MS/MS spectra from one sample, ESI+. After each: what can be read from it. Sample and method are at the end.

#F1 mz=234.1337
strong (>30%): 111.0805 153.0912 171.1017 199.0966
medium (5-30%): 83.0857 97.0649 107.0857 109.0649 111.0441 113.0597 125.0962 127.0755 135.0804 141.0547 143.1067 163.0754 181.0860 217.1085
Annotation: Composition C10H20NO5+; not identified further. Eluted at 4.0 min.
Peaks: 199.0966: C10H15O4+ | 181.0860: C10H13O3+ | 171.1017: C9H15O3+ | 163.0754: C10H11O2+ | 153.0912: C9H13O2+ | 143.1067: C8H15O2+ | 141.0547: C7H9O3+ | 135.0804: C9H11O+ | 127.0755: C7H11O2+ | 125.0962: C8H13O+ | 113.0597: C6H9O2+ | 111.0805: C7H11O+ | 111.0441: C6H7O2+ | 109.0649: C7H9O+ | 107.0857: C8H11+ | 97.0649: C6H9O+ | 83.0857: C6H11+

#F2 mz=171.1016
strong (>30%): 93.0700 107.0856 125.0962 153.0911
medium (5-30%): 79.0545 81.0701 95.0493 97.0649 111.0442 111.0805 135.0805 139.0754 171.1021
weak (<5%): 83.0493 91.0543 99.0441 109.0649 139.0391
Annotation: Composition C9H15O3+; not identified further. Eluted at 4.0 min.
Peaks: 171.1021: precursor | 153.0911: C9H13O2+ | 139.0754: C8H11O2+ | 135.0805: C9H11O+ | 125.0962: C8H13O+ | 111.0805: C7H11O+ | 111.0442: C6H7O2+ | 109.0649: C7H9O+ | 107.0856: C8H11+ | 99.0441: C5H7O2+ | 97.0649: C6H9O+ | 95.0493: C6H7O+ | 93.0700: C7H9+ | 91.0543: C7H7+ | 81.0701: C6H9+ | 79.0545: C6H7+

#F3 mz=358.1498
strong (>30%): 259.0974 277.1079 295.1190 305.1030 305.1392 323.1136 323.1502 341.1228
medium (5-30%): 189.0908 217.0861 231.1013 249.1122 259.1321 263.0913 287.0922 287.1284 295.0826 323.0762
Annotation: Composition C16H24NO8+; not identified further. Eluted at 4.0 min.
Peaks: 341.1228: C16H21O8+ | 323.1136: C16H19O7+ | 305.1030: C16H17O6+ | 287.0922: C16H15O5+ | 277.1079: C15H17O5+ | 263.0913: C14H15O5+ | 259.0974: C15H15O4+ | 249.1122: C14H17O4+ | 231.1013: C14H15O3+ | 217.0861: C13H13O3+ | 189.0908: C12H13O2+

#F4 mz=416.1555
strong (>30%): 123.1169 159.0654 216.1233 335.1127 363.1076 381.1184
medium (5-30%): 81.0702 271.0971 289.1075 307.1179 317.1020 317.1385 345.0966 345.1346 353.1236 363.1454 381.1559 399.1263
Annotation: Composition C18H26NO10+; not identified further. Eluted at 4.0 min.
Peaks: 381.1184: C18H21O9+ | 363.1076: C18H19O8+ | 353.1236: C17H21O8+ | 345.0966: C18H17O7+ | 335.1127: C17H19O7+ | 317.1020: C17H17O6+ | 307.1179: C16H19O6+ | 289.1075: C16H17O5+ | 271.0971: C16H15O4+ | 216.1233: C10H18NO4+ | 159.0654: C7H11O4+ | 123.1169: C9H15+ | 81.0702: C6H9+

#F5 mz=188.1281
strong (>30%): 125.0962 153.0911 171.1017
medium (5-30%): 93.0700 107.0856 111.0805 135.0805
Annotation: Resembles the [M+NH4]+ spectrum of gamma-Octanolactone (CCCCC1CCC(=O)O1, m/z 160.1332); the precursor differs by +CO. Ion C9H18NO3+, neutral C9H14O3. Treat the relationship as a lead only. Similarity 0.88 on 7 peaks. Eluted at 4.0 min.
Peaks: 171.1017: C9H15O3+ | 153.0911: C9H13O2+ | 135.0805: C9H11O+ | 125.0962: C8H13O+ | 111.0805: C7H11O+ | 107.0856: C8H11+

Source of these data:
Source given for the study: environmental samples
Preparation in this study: PPL solid-phase extraction of DOM; reversed-phase LC-MS/MS, mostly positive mode, on Orbitrap instruments (Q Exactive, Q Exactive HF, LTQ Orbitrap Elite, ID-X).
This injection: material: algae extract 45% in marine DOM; method: laboratory 1; extract: PPL solid-phase extraction
Dataset: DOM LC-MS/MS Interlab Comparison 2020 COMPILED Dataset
